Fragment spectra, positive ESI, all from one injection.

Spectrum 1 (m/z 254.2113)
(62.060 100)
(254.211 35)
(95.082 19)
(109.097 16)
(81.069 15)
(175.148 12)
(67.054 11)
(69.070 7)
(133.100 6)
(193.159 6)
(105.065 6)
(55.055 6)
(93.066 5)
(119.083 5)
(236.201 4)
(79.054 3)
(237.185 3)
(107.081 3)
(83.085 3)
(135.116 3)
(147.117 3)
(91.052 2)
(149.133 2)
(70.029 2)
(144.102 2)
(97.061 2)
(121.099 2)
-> [M+H]+ of NAE 13:2, C15H27NO2 (rule-based lipid annotation). Double-bond position and branching are not determined. Eluted at 11.4 min.
Fragment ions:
  m/z 254.211 precursor
  m/z 193.159 C13H21O+ (loss of C2H7NO)
  m/z 175.148 C13H19+ (loss of C2H9NO2)
  m/z 133.100 C10H13+ (loss of C5H15NO2)
  m/z 81.069 C6H9+ (loss of C9H19NO2)
  m/z 69.070 C5H9+ (loss of C10H19NO2)
  m/z 67.054 C5H7+ (loss of C10H21NO2)
  m/z 62.060 C2H8NO+ (loss of C13H20O)
  m/z 55.055 C4H7+ (loss of C11H21NO2)

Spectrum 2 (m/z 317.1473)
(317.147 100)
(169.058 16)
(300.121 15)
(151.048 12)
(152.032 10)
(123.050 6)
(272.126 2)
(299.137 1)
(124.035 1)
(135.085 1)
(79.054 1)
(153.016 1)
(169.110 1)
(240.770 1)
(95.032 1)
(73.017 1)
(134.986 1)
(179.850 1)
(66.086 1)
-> Likely formula C15H22N2O4 ([M+Na]+, ion C15H22N2NaO4+). Eluted at 11.4 min.
Fragment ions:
  m/z 317.147 precursor
  m/z 272.126 C14H19NNaO3+ (loss of CH3NO)
  m/z 169.058 C5H10N2NaO3+ (loss of C10H12O)
  m/z 153.016 C5H6NaO4+ (loss of C10H16N2)
  m/z 152.032 C5H7NNaO3+ (loss of C10H15NO)
  m/z 151.048 C5H8N2NaO2+ (loss of C10H14O2)
  m/z 79.054 C6H7+

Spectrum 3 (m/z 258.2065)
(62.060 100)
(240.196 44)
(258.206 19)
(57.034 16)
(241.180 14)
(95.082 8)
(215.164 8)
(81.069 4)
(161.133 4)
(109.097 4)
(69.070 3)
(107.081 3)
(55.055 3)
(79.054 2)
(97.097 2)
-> Likely formula C14H27NO3 ([M+H]+, ion C14H28NO3+). Eluted at 11.5 min.
Fragment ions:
  m/z 258.206 precursor
  m/z 241.180 C14H25O3+ (loss of NH3)
  m/z 240.196 C14H26NO2+ (loss of H2O)
  m/z 215.164 C12H23O3+ (loss of C2H5N)
  m/z 81.069 C6H9+ (loss of C8H19NO3)
  m/z 62.060 C2H8NO+ (loss of C12H20O2)
  m/z 57.034 C3H5O+
Possible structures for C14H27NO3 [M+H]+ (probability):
  CCC(=O)CCCCCCCCC(=O)NCCO (in silico): 15%
  CC(=O)CCCCCCCCCC(=O)NCCO (in silico): 4%
  something else: 81%

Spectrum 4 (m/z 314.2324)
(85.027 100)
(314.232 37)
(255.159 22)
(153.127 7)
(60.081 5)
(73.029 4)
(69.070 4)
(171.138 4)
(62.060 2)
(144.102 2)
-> Ion formula C17H32NO4+; adduct and structure open. Eluted at 11.6 min.
Fragment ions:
  m/z 314.232 precursor
  m/z 255.159 C14H23O4+ (loss of C3H9N)
  m/z 153.127 C10H17O+ (loss of C7H15NO3)
  m/z 85.027 C4H5O2+
  m/z 73.029 C3H5O2+
  m/z 60.081 C3H10N+

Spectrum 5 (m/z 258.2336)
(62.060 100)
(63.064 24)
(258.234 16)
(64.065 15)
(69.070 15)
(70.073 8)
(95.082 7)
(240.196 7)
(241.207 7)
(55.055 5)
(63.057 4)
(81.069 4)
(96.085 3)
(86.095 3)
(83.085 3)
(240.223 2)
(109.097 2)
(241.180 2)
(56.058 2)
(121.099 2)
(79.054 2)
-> Not annotated. Eluted at 11.6 min.

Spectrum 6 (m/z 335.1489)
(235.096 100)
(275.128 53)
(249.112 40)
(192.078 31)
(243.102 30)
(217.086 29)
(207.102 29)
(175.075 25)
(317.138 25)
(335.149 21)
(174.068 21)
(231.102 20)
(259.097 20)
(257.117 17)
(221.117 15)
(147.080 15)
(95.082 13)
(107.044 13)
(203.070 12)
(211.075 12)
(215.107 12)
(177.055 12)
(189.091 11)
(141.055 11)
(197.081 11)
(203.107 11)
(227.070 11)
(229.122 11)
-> Ion formula C18H23O6+; adduct and structure open. Eluted at 12.0 min.
Fragment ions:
  m/z 335.149 precursor
  m/z 275.128 C16H19O4+ (loss of C2H4O2)
  m/z 259.097 C15H15O4+ (loss of C3H8O2)
  m/z 257.117 C16H17O3+ (loss of C2H6O3)
  m/z 249.112 C14H17O4+ (loss of C4H6O2)
  m/z 243.102 C15H15O3+ (loss of C3H8O3)
  m/z 235.096 C13H15O4+ (loss of C5H8O2)
  m/z 231.102 C14H15O3+ (loss of C4H8O3)
  m/z 229.122 C15H17O2+ (loss of C3H6O4)
  m/z 221.117 C13H17O3+ (loss of C5H6O3)
  m/z 217.086 C13H13O3+ (loss of C5H10O3)
  m/z 215.107 C14H15O2+ (loss of C4H8O4)
  m/z 207.102 C12H15O3+ (loss of C6H8O3)
  m/z 203.107 C13H15O2+ (loss of C5H8O4)
  m/z 203.070 C12H11O3+ (loss of C6H12O3)
  m/z 197.081 C10H13O4+ (loss of C8H10O2)
  m/z 192.078 C11H12O3+•
  m/z 189.091 C12H13O2+ (loss of C6H10O4)
  m/z 177.055 C10H9O3+ (loss of C8H14O3)
  m/z 175.075 C11H11O2+ (loss of C7H12O4)
  m/z 174.068 C11H10O2+•
  m/z 147.080 C10H11O+ (loss of C8H12O5)
  m/z 141.055 C7H9O3+ (loss of C11H14O3)

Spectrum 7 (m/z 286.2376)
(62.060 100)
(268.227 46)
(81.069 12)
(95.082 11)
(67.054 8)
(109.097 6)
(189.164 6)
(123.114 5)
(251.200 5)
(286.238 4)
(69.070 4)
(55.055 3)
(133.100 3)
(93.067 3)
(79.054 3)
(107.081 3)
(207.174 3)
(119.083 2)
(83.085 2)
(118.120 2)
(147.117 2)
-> Likely formula C16H31NO3 ([M+H]+, ion C16H32NO3+). Eluted at 12.1 min.
Fragment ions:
  m/z 286.238 precursor
  m/z 268.227 C16H30NO2+ (loss of H2O)
  m/z 251.200 C16H27O2+ (loss of H2O + NH3)
  m/z 189.164 C14H21+ (loss of C2H11NO3)
  m/z 81.069 C6H9+
  m/z 67.054 C5H7+
  m/z 62.060 C2H8NO+

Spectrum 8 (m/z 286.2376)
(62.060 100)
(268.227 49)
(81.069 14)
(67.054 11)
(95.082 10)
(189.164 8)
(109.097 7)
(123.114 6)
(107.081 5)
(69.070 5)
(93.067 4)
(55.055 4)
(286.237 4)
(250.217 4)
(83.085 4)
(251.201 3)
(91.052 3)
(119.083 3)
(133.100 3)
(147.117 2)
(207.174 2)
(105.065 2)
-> Likely formula C16H31NO3 ([M+H]+, ion C16H32NO3+). Likely class: Organonitrogen compounds. Eluted at 12.2 min.
Fragment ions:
  m/z 286.237 precursor
  m/z 268.227 C16H30NO2+ (loss of H2O)
  m/z 189.164 C14H21+ (loss of C2H11NO3)
  m/z 81.069 C6H9+
  m/z 69.070 C5H9+
  m/z 67.054 C5H7+
  m/z 62.060 C2H8NO+

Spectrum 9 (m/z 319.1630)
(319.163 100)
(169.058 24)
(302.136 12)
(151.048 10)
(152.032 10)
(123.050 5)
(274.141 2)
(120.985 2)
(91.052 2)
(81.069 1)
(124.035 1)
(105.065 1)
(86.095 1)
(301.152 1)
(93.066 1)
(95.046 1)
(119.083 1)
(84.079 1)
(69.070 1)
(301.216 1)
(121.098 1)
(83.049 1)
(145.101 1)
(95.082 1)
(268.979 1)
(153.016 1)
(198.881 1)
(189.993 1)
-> Likely formula C15H24N2O4 ([M+Na]+, ion C15H24N2NaO4+). Eluted at 12.2 min.
Fragment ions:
  m/z 319.163 precursor
  m/z 274.141 C14H21NNaO3+ (loss of CH3NO)
  m/z 169.058 C5H10N2NaO3+ (loss of C10H14O)
  m/z 152.032 C5H7NNaO3+ (loss of C10H17NO)
  m/z 151.048 C5H8N2NaO2+ (loss of C10H16O2)
  m/z 105.065 C3H9N2O2+
  m/z 86.095 C5H12N+
  m/z 81.069 C6H9+

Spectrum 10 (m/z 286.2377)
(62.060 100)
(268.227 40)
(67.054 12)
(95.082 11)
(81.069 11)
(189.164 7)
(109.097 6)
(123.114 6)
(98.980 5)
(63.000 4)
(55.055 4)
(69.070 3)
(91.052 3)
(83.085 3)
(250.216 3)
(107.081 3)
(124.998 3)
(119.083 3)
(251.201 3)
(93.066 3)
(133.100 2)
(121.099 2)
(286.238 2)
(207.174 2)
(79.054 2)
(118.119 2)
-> Likely formula C16H31NO3 ([M+H]+, ion C16H32NO3+). Eluted at 12.3 min.
Fragment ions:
  m/z 286.238 precursor
  m/z 268.227 C16H30NO2+ (loss of H2O)
  m/z 189.164 C14H21+ (loss of C2H11NO3)
  m/z 81.069 C6H9+
  m/z 67.054 C5H7+
  m/z 62.060 C2H8NO+
  m/z 55.055 C4H7+

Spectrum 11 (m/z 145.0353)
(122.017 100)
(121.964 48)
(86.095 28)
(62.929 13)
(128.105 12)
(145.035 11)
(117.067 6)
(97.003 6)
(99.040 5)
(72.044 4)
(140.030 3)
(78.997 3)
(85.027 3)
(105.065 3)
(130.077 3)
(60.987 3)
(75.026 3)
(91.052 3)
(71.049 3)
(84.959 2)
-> No confident match or formula. Eluted at 12.4 min.

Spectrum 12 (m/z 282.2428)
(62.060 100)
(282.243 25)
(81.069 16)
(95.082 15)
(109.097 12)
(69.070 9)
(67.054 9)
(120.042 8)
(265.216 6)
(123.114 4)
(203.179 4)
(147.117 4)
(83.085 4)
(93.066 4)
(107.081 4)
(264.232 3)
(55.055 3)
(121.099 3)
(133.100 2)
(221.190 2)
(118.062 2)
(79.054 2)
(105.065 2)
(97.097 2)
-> Lipid: NAE 15:2 (C17H31NO2, [M+H]+). Eluted at 12.5 min.
Fragment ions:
  m/z 282.243 precursor
  m/z 265.216 C17H29O2+ (loss of NH3)
  m/z 203.179 C15H23+ (loss of C2H9NO2)
  m/z 147.117 C11H15+ (loss of C6H17NO2)
  m/z 83.085 C6H11+ (loss of C11H21NO2)
  m/z 81.069 C6H9+
  m/z 69.070 C5H9+
  m/z 67.054 C5H7+
  m/z 62.060 C2H8NO+

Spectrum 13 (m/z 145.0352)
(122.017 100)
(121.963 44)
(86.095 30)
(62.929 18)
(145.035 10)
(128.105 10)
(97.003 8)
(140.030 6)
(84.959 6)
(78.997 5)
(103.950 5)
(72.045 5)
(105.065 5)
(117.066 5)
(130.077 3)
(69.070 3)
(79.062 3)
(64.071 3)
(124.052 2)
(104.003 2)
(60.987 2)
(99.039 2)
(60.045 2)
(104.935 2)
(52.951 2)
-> No annotation. Eluted at 12.5 min.

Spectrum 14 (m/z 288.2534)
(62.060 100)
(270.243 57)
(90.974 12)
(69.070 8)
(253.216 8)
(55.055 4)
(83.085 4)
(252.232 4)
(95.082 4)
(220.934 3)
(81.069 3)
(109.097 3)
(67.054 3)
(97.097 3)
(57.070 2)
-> Likely formula C16H33NO3 ([M+H]+, ion C16H34NO3+). Likely class: Organonitrogen compounds. Eluted at 12.5 min.
Fragment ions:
  m/z 270.243 C16H32NO2+ (loss of H2O)
  m/z 253.216 C16H29O2+ (loss of H2O + NH3)
  m/z 83.085 C6H11+
  m/z 69.070 C5H9+
  m/z 62.060 C2H8NO+
  m/z 55.055 C4H7+
Possible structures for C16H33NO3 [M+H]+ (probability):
  3-hydroxy-N-(2-hydroxyethyl)tetradecanamide, CCCCCCCCCCCC(O)CC(=O)NCCO (in silico): 17%
  something else: 83%

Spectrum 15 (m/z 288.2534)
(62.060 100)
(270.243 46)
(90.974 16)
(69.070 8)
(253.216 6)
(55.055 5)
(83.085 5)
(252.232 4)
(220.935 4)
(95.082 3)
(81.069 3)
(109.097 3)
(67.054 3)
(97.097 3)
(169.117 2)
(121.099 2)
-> Likely formula C16H33NO3 ([M+H]+, ion C16H34NO3+). Eluted at 12.6 min.
Fragment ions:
  m/z 270.243 C16H32NO2+ (loss of H2O)
  m/z 253.216 C16H29O2+ (loss of H2O + NH3)
  m/z 252.232 C16H30NO+ (loss of 2 H2O)
  m/z 83.085 C6H11+
  m/z 69.070 C5H9+
  m/z 62.060 C2H8NO+
  m/z 55.055 C4H7+
Possible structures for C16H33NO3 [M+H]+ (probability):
  3-hydroxy-N-(2-hydroxyethyl)tetradecanamide, CCCCCCCCCCCC(O)CC(=O)NCCO (in silico): 11%
  O=C(CCCCCCCCCCCCCO)NCCO (in silico): 4%
  something else: 85%

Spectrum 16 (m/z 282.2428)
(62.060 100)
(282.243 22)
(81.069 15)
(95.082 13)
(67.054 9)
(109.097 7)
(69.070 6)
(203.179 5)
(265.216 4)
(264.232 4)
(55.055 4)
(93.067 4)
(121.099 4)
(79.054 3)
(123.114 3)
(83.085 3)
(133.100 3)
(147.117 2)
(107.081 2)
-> Lipid: NAE 15:2 (C17H31NO2, [M+H]+). Eluted at 12.6 min.
Fragment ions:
  m/z 282.243 precursor
  m/z 203.179 C15H23+ (loss of C2H9NO2)
  m/z 81.069 C6H9+
  m/z 69.070 C5H9+
  m/z 67.054 C5H7+
  m/z 62.060 C2H8NO+

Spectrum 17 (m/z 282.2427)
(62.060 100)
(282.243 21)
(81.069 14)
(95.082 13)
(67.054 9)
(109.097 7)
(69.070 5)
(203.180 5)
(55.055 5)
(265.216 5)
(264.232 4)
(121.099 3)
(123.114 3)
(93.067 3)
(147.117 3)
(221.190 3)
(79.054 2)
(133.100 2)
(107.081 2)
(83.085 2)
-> Fragments are those of a N-acylethanolamine. Mass fits NAE 15:2, C17H31NO2, as [M+H]+. Eluted at 12.7 min.
Fragment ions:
  m/z 282.243 precursor
  m/z 265.216 C17H29O2+ (loss of NH3)
  m/z 264.232 C17H30NO+ (loss of H2O)
  m/z 203.180 C15H23+ (loss of C2H9NO2)
  m/z 81.069 C6H9+
  m/z 69.070 C5H9+
  m/z 67.054 C5H7+
  m/z 62.060 C2H8NO+
  m/z 55.055 C4H7+

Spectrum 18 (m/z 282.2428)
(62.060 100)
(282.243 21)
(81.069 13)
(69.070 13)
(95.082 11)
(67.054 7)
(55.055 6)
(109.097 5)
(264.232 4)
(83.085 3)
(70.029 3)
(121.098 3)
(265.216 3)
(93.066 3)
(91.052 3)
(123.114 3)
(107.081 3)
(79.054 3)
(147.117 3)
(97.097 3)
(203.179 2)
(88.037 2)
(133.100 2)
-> Fragments are those of a N-acylethanolamine. Mass fits NAE 15:2, C17H31NO2, as [M+H]+. Eluted at 12.8 min.
Fragment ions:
  m/z 282.243 precursor
  m/z 264.232 C17H30NO+ (loss of H2O)
  m/z 81.069 C6H9+
  m/z 69.070 C5H9+
  m/z 67.054 C5H7+
  m/z 62.060 C2H8NO+
  m/z 55.055 C4H7+

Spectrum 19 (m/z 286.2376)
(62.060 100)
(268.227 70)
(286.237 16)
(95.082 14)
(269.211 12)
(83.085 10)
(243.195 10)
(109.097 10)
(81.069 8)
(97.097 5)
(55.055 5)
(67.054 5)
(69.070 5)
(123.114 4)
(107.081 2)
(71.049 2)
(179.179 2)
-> Likely formula C16H31NO3 ([M+H]+, ion C16H32NO3+). Likely class: Organonitrogen compounds. Eluted at 12.8 min.
Fragment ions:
  m/z 286.237 precursor
  m/z 269.211 C16H29O3+ (loss of NH3)
  m/z 268.227 C16H30NO2+ (loss of H2O)
  m/z 243.195 C14H27O3+ (loss of C2H5N)
  m/z 83.085 C6H11+
  m/z 81.069 C6H9+
  m/z 69.070 C5H9+
  m/z 67.054 C5H7+
  m/z 62.060 C2H8NO+
  m/z 55.055 C4H7+

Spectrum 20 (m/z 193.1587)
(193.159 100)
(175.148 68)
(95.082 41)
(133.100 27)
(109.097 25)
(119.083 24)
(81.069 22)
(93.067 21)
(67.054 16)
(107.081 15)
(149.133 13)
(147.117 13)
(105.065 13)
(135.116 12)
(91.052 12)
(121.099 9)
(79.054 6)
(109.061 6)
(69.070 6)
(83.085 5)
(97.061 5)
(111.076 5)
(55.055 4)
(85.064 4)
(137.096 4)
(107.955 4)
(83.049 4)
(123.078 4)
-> Ion formula C13H21O+; adduct and structure open. Eluted at 12.9 min.
Fragment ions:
  m/z 193.159 precursor
  m/z 175.148 C13H19+ (loss of H2O)
  m/z 149.133 C11H17+ (loss of C2H4O)
  m/z 147.117 C11H15+ (loss of C2H6O)
  m/z 137.096 C9H13O+ (loss of C4H8)
  m/z 135.116 C10H15+ (loss of C3H6O)
  m/z 133.100 C10H13+ (loss of C3H8O)
  m/z 85.064 C5H9O+ (loss of C8H12)
  m/z 83.085 C6H11+ (loss of C7H10O)
  m/z 83.049 C5H7O+ (loss of C8H14)
  m/z 81.069 C6H9+ (loss of C7H12O)
  m/z 79.054 C6H7+ (loss of C7H14O)
  m/z 69.070 C5H9+ (loss of C8H12O)
  m/z 67.054 C5H7+ (loss of C8H14O)
  m/z 55.055 C4H7+ (loss of C9H14O)

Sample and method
Sample origin: Caenorhabditis elegans
Instrument: Q Exactive HF
Method: positive ion mode
Genotype: cest-33 mutant
Material: spent medium (exo-metabolome)
Project: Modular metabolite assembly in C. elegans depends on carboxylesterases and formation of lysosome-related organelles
